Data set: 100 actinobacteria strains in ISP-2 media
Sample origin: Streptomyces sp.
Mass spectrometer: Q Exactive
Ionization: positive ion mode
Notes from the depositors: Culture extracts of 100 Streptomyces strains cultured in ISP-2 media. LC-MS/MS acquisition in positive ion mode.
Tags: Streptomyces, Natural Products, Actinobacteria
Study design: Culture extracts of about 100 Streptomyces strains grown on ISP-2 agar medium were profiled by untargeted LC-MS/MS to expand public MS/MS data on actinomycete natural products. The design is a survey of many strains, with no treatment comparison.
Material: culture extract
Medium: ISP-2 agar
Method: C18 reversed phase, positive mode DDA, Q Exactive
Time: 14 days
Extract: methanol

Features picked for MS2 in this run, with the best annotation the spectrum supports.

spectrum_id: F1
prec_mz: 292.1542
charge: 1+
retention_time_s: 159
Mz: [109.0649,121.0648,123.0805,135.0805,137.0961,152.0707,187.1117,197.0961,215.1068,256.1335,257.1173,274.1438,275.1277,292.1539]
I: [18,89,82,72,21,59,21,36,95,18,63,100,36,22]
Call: Ion formula C16H22NO4+; adduct and structure open.
Annotated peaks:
292.1539 precursor
275.1277 C16H19O4+ (NH3 lost)
274.1438 C16H20NO3+ (H2O lost)
257.1173 C16H17O3+ (H2O + NH3 lost)
256.1335 C16H18NO2+ (2 H2O lost)
215.1068 C14H15O2+ (C2H7NO2 lost)
197.0961 C14H13O+ (C2H9NO3 lost)
187.1117 C13H15O+
152.0707 C8H10NO2+
137.0961 C9H13O+
135.0805 C9H11O+
123.0805 C8H11O+
121.0648 C8H9O+
109.0649 C7H9O+

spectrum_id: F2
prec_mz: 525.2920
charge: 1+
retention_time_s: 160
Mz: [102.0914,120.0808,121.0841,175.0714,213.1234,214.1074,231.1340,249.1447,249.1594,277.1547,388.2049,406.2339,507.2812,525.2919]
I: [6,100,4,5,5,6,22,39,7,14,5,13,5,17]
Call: C25H41N4O8+; most likely C25H40N4O8 as [M+H]+. No structure assigned.
Annotated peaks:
525.2919 precursor
507.2812 C25H39N4O7+ (H2O lost)
406.2339 C21H32N3O5+
277.1547 C15H21N2O3+
249.1594 C14H21N2O2+
249.1447 C10H21N2O5+
231.1340 C10H19N2O4+
214.1074 C10H16NO4+
213.1234 C10H17N2O3+
175.0714 C6H11N2O4+
120.0808 C8H10N+
102.0914 C5H12NO+

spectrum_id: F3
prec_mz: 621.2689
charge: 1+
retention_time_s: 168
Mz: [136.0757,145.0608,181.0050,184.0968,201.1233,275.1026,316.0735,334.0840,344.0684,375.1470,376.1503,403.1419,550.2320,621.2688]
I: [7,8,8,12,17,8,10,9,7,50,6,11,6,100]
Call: No annotation.

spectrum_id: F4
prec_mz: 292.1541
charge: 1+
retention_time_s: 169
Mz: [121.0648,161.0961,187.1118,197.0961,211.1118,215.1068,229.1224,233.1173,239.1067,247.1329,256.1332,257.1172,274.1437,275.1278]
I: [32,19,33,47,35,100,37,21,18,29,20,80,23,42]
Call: Ion formula C16H22NO4+; adduct and structure open.
Annotated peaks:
275.1278 C16H19O4+ (NH3 lost)
274.1437 C16H20NO3+ (H2O lost)
257.1172 C16H17O3+ (H2O + NH3 lost)
256.1332 C16H18NO2+ (2 H2O lost)
247.1329 C15H19O3+ (CH3NO lost)
239.1067 C16H15O2+ (2 H2O + NH3 lost)
233.1173 C14H17O3+ (C2H5NO lost)
229.1224 C15H17O2+ (CH5NO2 lost)
215.1068 C14H15O2+ (C2H7NO2 lost)
211.1118 C15H15O+ (CH7NO3 lost)
197.0961 C14H13O+ (C2H9NO3 lost)
187.1118 C13H15O+
161.0961 C11H13O+
121.0648 C8H9O+

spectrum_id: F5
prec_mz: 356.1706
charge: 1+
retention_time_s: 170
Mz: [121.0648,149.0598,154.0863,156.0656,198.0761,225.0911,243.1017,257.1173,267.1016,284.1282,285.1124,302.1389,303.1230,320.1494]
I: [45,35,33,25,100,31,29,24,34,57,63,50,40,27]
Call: C17H26NO7+; most likely C17H25NO7 as [M+H]+. No structure assigned.
Annotated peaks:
320.1494 C17H22NO5+ (2 H2O lost)
303.1230 C17H19O5+ (2 H2O + NH3 lost)
302.1389 C17H20NO4+ (3 H2O lost)
285.1124 C17H17O4+ (H9NO3 lost)
284.1282 C17H18NO3+ (H8O4 lost)
267.1016 C17H15O3+ (H11NO4 lost)
257.1173 C16H17O3+ (CH9NO4 lost)
243.1017 C15H15O3+
225.0911 C15H13O2+
198.0761 C9H12NO4+
156.0656 C7H10NO3+
154.0863 C8H12NO2+
149.0598 C9H9O2+
121.0648 C8H9O+

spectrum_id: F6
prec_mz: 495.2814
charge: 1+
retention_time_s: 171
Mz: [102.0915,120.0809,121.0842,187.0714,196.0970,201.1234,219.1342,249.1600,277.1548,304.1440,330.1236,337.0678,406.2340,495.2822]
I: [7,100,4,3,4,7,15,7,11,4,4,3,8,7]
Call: C24H39N4O7+; most likely C24H38N4O7 as [M+H]+. No structure assigned.
Annotated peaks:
495.2822 precursor
406.2340 C21H32N3O5+ (C3H7NO2 lost)
277.1548 C15H21N2O3+
249.1600 C14H21N2O2+
219.1342 C9H19N2O4+
201.1234 C9H17N2O3+
120.0809 C8H10N+
102.0915 C5H12NO+

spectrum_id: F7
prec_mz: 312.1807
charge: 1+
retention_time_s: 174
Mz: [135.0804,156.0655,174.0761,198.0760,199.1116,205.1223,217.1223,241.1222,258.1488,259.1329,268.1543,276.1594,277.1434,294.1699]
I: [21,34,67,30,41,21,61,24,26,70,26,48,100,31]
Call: Ion formula C16H26NO5+; adduct and structure open.
Annotated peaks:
294.1699 C16H24NO4+ (H2O lost)
277.1434 C16H21O4+ (H2O + NH3 lost)
276.1594 C16H22NO3+ (2 H2O lost)
268.1543 C14H22NO4+ (C2H4O lost)
259.1329 C16H19O3+ (2 H2O + NH3 lost)
258.1488 C16H20NO2+ (3 H2O lost)
241.1222 C16H17O2+ (H9NO3 lost)
217.1223 C14H17O2+ (C2H9NO3 lost)
205.1223 C13H17O2+
199.1116 C14H15O+
198.0760 C9H12NO4+
174.0761 C7H12NO4+
156.0655 C7H10NO3+
135.0804 C9H11O+

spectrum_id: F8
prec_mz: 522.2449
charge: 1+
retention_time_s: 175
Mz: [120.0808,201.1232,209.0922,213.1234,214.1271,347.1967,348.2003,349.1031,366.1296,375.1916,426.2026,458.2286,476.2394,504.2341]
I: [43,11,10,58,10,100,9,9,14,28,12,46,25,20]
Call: C25H36N3O9+; most likely C25H35N3O9 as [M+H]+. No structure assigned. Likely class: Carboxylic acids and derivatives.
Annotated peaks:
504.2341 C25H34N3O8+ (H2O lost)
476.2394 C24H34N3O7+ (CH2O2 lost)
458.2286 C24H32N3O6+ (CH2O2 + H2O lost)
426.2026 C23H28N3O5+ (C2H8O4 lost)
375.1916 C20H27N2O5+
366.1296 C16H20N3O7+
349.1031 C16H17N2O7+
347.1967 C19H27N2O4+
213.1234 C10H17N2O3+
209.0922 C10H13N2O3+
201.1232 C9H17N2O3+
120.0808 C8H10N+

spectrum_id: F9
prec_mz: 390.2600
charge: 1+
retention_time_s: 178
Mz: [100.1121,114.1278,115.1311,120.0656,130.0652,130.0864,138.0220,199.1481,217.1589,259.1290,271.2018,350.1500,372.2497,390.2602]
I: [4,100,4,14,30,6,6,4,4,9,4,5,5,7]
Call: Ion formula C18H36N3O6+; adduct and structure open. Another ion of the same compound would help confirm this.
Annotated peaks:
390.2602 precursor
372.2497 C18H34N3O5+ (H2O lost)
259.1290 C11H19N2O5+
130.0864 C6H12NO2+
130.0652 C9H8N+
120.0656 C4H10NO3+
114.1278 C7H16N+
100.1121 C6H14N+

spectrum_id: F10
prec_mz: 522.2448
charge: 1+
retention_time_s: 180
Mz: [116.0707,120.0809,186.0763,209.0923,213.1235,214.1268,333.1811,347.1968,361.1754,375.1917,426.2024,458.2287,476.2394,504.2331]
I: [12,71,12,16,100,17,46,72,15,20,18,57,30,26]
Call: C25H36N3O9+; most likely C25H35N3O9 as [M+H]+. No structure assigned. Likely class: Carboxylic acids and derivatives.
Annotated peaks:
504.2331 C25H34N3O8+ (H2O lost)
476.2394 C24H34N3O7+ (CH2O2 lost)
458.2287 C24H32N3O6+ (CH2O2 + H2O lost)
426.2024 C23H28N3O5+ (C2H8O4 lost)
375.1917 C20H27N2O5+
361.1754 C19H25N2O5+
347.1968 C19H27N2O4+
333.1811 C18H25N2O4+
213.1235 C10H17N2O3+
209.0923 C10H13N2O3+
186.0763 C8H12NO4+
120.0809 C8H10N+
116.0707 C5H10NO2+

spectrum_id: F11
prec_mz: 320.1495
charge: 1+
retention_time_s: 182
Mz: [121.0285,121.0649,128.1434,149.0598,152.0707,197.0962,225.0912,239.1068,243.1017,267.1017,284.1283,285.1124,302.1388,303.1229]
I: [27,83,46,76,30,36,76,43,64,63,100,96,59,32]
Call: Ion formula C17H22NO5+; adduct and structure open.
Annotated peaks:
303.1229 C17H19O5+ (NH3 lost)
302.1388 C17H20NO4+ (H2O lost)
285.1124 C17H17O4+ (H2O + NH3 lost)
284.1283 C17H18NO3+ (2 H2O lost)
267.1017 C17H15O3+ (2 H2O + NH3 lost)
243.1017 C15H15O3+ (C2H7NO2 lost)
239.1068 C16H15O2+ (CH7NO3 lost)
225.0912 C15H13O2+ (C2H9NO3 lost)
197.0962 C14H13O+
152.0707 C8H10NO2+
149.0598 C9H9O2+
121.0649 C8H9O+
121.0285 C7H5O2+

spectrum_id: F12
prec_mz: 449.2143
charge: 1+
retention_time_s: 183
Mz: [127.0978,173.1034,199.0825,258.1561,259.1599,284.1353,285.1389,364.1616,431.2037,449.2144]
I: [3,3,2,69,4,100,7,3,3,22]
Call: No confident match or formula.

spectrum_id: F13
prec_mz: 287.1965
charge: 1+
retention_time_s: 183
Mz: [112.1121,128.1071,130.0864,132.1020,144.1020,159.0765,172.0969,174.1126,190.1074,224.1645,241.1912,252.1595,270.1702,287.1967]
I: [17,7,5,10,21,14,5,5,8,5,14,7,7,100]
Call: Best ion formula, uncertain: C14H27N2O4+.
Annotated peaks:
287.1967 precursor
270.1702 C14H24NO4+ (NH3 lost)
252.1595 C14H22NO3+ (H2O + NH3 lost)
241.1912 C13H25N2O2+ (CH2O2 lost)
224.1645 C13H22NO2+ (CH5NO2 lost)
190.1074 C8H16NO4+ (C6H11N lost)
174.1126 C8H16NO3+
172.0969 C8H14NO3+
159.0765 C6H11N2O3+
144.1020 C7H14NO2+
132.1020 C6H14NO2+
130.0864 C6H12NO2+
128.1071 C7H14NO+
112.1121 C7H14N+

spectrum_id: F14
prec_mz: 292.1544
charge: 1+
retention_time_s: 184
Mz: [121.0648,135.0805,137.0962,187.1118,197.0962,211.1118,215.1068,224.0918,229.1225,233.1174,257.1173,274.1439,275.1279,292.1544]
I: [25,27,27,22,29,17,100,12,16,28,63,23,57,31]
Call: Ion formula C16H22NO4+; adduct and structure open.
Annotated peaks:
292.1544 precursor
275.1279 C16H19O4+ (NH3 lost)
274.1439 C16H20NO3+ (H2O lost)
257.1173 C16H17O3+ (H2O + NH3 lost)
233.1174 C14H17O3+ (C2H5NO lost)
229.1225 C15H17O2+ (CH5NO2 lost)
224.0918 C11H14NO4+ (C5H8 lost)
215.1068 C14H15O2+ (C2H7NO2 lost)
211.1118 C15H15O+ (CH7NO3 lost)
197.0962 C14H13O+ (C2H9NO3 lost)
187.1118 C13H15O+
137.0962 C9H13O+
135.0805 C9H11O+
121.0648 C8H9O+

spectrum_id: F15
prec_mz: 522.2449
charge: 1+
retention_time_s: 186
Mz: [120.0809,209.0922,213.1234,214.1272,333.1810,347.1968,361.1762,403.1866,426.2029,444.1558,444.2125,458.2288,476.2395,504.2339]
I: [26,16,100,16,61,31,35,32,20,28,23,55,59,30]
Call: C25H36N3O9+; most likely C25H35N3O9 as [M+H]+. No structure assigned.
Annotated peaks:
504.2339 C25H34N3O8+ (H2O lost)
476.2395 C24H34N3O7+ (CH2O2 lost)
458.2288 C24H32N3O6+ (CH2O2 + H2O lost)
444.2125 C23H30N3O6+ (C2H6O3 lost)
426.2029 C23H28N3O5+ (C2H8O4 lost)
403.1866 C21H27N2O6+
361.1762 C19H25N2O5+
347.1968 C19H27N2O4+
333.1810 C18H25N2O4+
213.1234 C10H17N2O3+
209.0922 C10H13N2O3+
120.0809 C8H10N+

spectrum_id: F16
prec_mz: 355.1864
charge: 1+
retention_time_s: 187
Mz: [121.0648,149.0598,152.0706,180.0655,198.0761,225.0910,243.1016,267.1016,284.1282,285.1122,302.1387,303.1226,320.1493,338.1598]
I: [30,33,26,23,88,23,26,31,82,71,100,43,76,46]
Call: C17H27N2O6+; most likely C17H23NO6 as [M+NH4]+. No structure assigned.
Annotated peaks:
338.1598 C17H24NO6+ (NH3 lost)
320.1493 C17H22NO5+ (H2O + NH3 lost)
302.1387 C17H20NO4+ (2 H2O + NH3 lost)
284.1282 C17H18NO3+ (H9NO3 lost)
243.1016 C15H15O3+
225.0910 C15H13O2+
198.0761 C9H12NO4+
180.0655 C9H10NO3+
152.0706 C8H10NO2+
149.0598 C9H9O2+
121.0648 C8H9O+

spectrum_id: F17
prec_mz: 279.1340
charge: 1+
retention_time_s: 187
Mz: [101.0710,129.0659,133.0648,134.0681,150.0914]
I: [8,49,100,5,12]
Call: C14H19N2O4+; most likely C14H18N2O4 as [M+H]+. No structure assigned.
Ranked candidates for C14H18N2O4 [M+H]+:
5-amino-2-[(3,5-dimethylbenzoyl)amino]-5-oxopentanoic acid, Cc1cc(C)cc(C(=O)NC(CCC(N)=O)C(=O)O)c1 (in silico) (0.06)
5-amino-2-[(4-ethylbenzoyl)amino]-5-oxopentanoic acid, CCc1ccc(C(=O)NC(CCC(N)=O)C(=O)O)cc1 (in silico) (0.05)
none of these (0.89)
Annotated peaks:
150.0914 C9H12NO+
133.0648 C9H9O+
129.0659 C5H9N2O2+
101.0710 C4H9N2O+

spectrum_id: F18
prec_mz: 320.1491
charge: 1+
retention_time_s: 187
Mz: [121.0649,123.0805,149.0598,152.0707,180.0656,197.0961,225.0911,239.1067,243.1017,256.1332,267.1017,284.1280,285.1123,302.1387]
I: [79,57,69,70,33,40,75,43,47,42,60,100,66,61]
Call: Ion formula C17H22NO5+; adduct and structure open.
Annotated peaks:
302.1387 C17H20NO4+ (H2O lost)
285.1123 C17H17O4+ (H2O + NH3 lost)
284.1280 C17H18NO3+ (2 H2O lost)
267.1017 C17H15O3+ (2 H2O + NH3 lost)
256.1332 C16H18NO2+ (CH2O2 + H2O lost)
243.1017 C15H15O3+ (C2H7NO2 lost)
239.1067 C16H15O2+ (CH7NO3 lost)
225.0911 C15H13O2+ (C2H9NO3 lost)
197.0961 C14H13O+
180.0656 C9H10NO3+
152.0707 C8H10NO2+
149.0598 C9H9O2+
123.0805 C8H11O+
121.0649 C8H9O+

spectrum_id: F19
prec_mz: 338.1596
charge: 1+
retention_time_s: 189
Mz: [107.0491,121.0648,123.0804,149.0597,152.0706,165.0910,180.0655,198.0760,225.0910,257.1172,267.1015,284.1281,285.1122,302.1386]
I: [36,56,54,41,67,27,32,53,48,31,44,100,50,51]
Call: Ion formula C17H24NO6+; adduct and structure open.
Annotated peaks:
302.1386 C17H20NO4+ (2 H2O lost)
285.1122 C17H17O4+ (2 H2O + NH3 lost)
284.1281 C17H18NO3+ (3 H2O lost)
267.1015 C17H15O3+ (H9NO3 lost)
257.1172 C16H17O3+ (CH7NO3 lost)
225.0910 C15H13O2+
198.0760 C9H12NO4+
180.0655 C9H10NO3+
165.0910 C10H13O2+
152.0706 C8H10NO2+
149.0597 C9H9O2+
123.0804 C8H11O+
121.0648 C8H9O+
107.0491 C7H7O+

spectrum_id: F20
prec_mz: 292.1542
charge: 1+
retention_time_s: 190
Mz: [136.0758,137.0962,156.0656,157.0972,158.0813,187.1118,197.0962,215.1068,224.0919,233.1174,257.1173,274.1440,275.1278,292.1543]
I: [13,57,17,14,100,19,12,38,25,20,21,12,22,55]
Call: Ion formula C16H22NO4+; adduct and structure open.
Annotated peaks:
292.1543 precursor
275.1278 C16H19O4+ (NH3 lost)
274.1440 C16H20NO3+ (H2O lost)
257.1173 C16H17O3+ (H2O + NH3 lost)
233.1174 C14H17O3+ (C2H5NO lost)
224.0919 C11H14NO4+ (C5H8 lost)
215.1068 C14H15O2+ (C2H7NO2 lost)
197.0962 C14H13O+ (C2H9NO3 lost)
187.1118 C13H15O+
158.0813 C7H12NO3+
156.0656 C7H10NO3+
137.0962 C9H13O+
136.0758 C8H10NO+

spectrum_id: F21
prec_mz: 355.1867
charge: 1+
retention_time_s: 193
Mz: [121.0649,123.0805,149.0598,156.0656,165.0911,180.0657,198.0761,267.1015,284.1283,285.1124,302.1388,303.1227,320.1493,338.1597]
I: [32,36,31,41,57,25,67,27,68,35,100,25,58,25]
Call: C17H27N2O6+; most likely C17H23NO6 as [M+NH4]+. No structure assigned.
Annotated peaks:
338.1597 C17H24NO6+ (NH3 lost)
320.1493 C17H22NO5+ (H2O + NH3 lost)
302.1388 C17H20NO4+ (2 H2O + NH3 lost)
284.1283 C17H18NO3+ (H9NO3 lost)
198.0761 C9H12NO4+
180.0657 C9H10NO3+
165.0911 C10H13O2+
156.0656 C7H10NO3+
149.0598 C9H9O2+
123.0805 C8H11O+
121.0649 C8H9O+

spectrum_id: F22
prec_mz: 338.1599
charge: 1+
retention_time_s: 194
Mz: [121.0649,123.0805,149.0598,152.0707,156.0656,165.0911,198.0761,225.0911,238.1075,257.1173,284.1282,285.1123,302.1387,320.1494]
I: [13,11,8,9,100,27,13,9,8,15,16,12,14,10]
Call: Ion formula C17H24NO6+; adduct and structure open.
Annotated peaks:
320.1494 C17H22NO5+ (H2O lost)
302.1387 C17H20NO4+ (2 H2O lost)
285.1123 C17H17O4+ (2 H2O + NH3 lost)
284.1282 C17H18NO3+ (3 H2O lost)
257.1173 C16H17O3+ (CH7NO3 lost)
238.1075 C12H16NO4+
225.0911 C15H13O2+
198.0761 C9H12NO4+
165.0911 C10H13O2+
156.0656 C7H10NO3+
152.0707 C8H10NO2+
149.0598 C9H9O2+
123.0805 C8H11O+
121.0649 C8H9O+

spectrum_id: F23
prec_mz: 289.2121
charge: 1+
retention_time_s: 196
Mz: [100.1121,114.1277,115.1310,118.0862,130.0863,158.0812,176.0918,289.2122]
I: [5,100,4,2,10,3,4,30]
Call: Ion formula C14H29N2O4+; adduct and structure open. Likely class: Peptidomimetics.
Annotated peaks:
289.2122 precursor
176.0918 C7H14NO4+
130.0863 C6H12NO2+
114.1277 C7H16N+
100.1121 C6H14N+

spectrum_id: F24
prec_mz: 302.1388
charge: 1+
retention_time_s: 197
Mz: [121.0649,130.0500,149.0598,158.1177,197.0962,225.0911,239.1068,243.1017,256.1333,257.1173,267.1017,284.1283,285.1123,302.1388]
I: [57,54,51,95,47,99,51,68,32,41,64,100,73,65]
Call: Ion formula C17H20NO4+; adduct and structure open.
Annotated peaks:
302.1388 precursor
285.1123 C17H17O4+ (NH3 lost)
284.1283 C17H18NO3+ (H2O lost)
267.1017 C17H15O3+ (H2O + NH3 lost)
257.1173 C16H17O3+ (CH3NO lost)
256.1333 C16H18NO2+ (CH2O2 lost)
243.1017 C15H15O3+ (C2H5NO lost)
239.1068 C16H15O2+ (CH5NO2 lost)
225.0911 C15H13O2+ (C2H7NO2 lost)
197.0962 C14H13O+
149.0598 C9H9O2+
130.0500 C5H8NO3+
121.0649 C8H9O+

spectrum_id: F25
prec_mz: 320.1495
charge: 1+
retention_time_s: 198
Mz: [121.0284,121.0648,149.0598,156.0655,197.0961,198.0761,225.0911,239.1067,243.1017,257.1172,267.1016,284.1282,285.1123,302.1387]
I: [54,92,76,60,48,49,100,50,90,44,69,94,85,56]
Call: Ion formula C17H22NO5+; adduct and structure open.
Annotated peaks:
302.1387 C17H20NO4+ (H2O lost)
285.1123 C17H17O4+ (H2O + NH3 lost)
284.1282 C17H18NO3+ (2 H2O lost)
267.1016 C17H15O3+ (2 H2O + NH3 lost)
257.1172 C16H17O3+ (CH5NO2 lost)
243.1017 C15H15O3+ (C2H7NO2 lost)
239.1067 C16H15O2+ (CH7NO3 lost)
225.0911 C15H13O2+ (C2H9NO3 lost)
198.0761 C9H12NO4+
197.0961 C14H13O+
156.0655 C7H10NO3+
149.0598 C9H9O2+
121.0648 C8H9O+
121.0284 C7H5O2+

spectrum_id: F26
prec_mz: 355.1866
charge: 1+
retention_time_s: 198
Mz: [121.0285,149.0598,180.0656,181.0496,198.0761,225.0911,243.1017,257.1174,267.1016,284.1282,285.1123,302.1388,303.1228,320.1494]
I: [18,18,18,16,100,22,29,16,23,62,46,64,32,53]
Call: C17H27N2O6+; most likely C17H23NO6 as [M+NH4]+. No structure assigned.
Annotated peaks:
320.1494 C17H22NO5+ (H2O + NH3 lost)
302.1388 C17H20NO4+ (2 H2O + NH3 lost)
284.1282 C17H18NO3+ (H9NO3 lost)
257.1174 C16H17O3+ (CH10N2O3 lost)
243.1017 C15H15O3+
225.0911 C15H13O2+
198.0761 C9H12NO4+
181.0496 C9H9O4+
180.0656 C9H10NO3+
149.0598 C9H9O2+
121.0285 C7H5O2+

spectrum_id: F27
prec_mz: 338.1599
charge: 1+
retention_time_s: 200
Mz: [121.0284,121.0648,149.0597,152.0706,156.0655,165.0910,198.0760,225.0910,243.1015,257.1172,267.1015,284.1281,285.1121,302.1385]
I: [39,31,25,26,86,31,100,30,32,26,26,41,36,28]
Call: Ion formula C17H24NO6+; adduct and structure open.
Annotated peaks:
302.1385 C17H20NO4+ (2 H2O lost)
285.1121 C17H17O4+ (2 H2O + NH3 lost)
284.1281 C17H18NO3+ (3 H2O lost)
267.1015 C17H15O3+ (H9NO3 lost)
257.1172 C16H17O3+ (CH7NO3 lost)
243.1015 C15H15O3+ (C2H9NO3 lost)
225.0910 C15H13O2+
198.0760 C9H12NO4+
165.0910 C10H13O2+
156.0655 C7H10NO3+
152.0706 C8H10NO2+
149.0597 C9H9O2+
121.0648 C8H9O+
121.0284 C7H5O2+

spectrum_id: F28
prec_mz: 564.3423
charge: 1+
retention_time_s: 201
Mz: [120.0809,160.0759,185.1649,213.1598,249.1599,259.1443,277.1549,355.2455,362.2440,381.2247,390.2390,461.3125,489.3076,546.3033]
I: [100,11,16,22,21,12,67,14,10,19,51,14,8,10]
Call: C28H46N5O7+; most likely C28H45N5O7 as [M+H]+. No structure assigned.
Annotated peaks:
546.3033 C28H42N4O7+•
489.3076 C26H41N4O5+ (C2H5NO2 lost)
461.3125 C25H41N4O4+
390.2390 C21H32N3O4+
381.2247 C19H31N3O5+•
362.2440 C20H32N3O3+
355.2455 C15H35N2O7+
277.1549 C15H21N2O3+
259.1443 C15H19N2O2+
249.1599 C14H21N2O2+
213.1598 C11H21N2O2+
185.1649 C10H21N2O+
160.0759 C10H10NO+
120.0809 C8H10N+

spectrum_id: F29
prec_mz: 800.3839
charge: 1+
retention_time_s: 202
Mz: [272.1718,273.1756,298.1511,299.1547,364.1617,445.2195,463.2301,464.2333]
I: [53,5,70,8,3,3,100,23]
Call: Unassigned.

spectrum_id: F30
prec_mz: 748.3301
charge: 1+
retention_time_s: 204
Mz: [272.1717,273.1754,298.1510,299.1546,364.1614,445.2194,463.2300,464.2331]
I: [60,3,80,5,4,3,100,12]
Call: No annotation.
